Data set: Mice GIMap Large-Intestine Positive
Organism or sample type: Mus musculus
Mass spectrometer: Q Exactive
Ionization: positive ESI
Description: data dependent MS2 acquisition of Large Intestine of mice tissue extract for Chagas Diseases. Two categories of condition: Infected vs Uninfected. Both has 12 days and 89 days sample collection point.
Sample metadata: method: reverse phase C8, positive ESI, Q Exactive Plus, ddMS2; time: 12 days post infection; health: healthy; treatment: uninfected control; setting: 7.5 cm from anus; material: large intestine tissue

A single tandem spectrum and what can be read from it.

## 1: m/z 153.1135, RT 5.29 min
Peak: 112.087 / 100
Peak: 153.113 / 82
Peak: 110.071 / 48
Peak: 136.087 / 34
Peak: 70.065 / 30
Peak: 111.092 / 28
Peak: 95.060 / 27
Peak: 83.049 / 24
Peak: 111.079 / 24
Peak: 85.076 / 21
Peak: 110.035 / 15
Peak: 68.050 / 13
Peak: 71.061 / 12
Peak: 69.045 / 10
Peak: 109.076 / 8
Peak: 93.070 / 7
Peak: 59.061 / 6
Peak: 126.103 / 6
Main product ions: 136.087 C7H10N3+, 112.087 C5H10N3+, 111.092 C6H11N2+, 110.071 C5H8N3+, 95.060 C5H7N2+, 70.065 C4H8N+. Ion formula C7H13N4+; adduct and structure open.
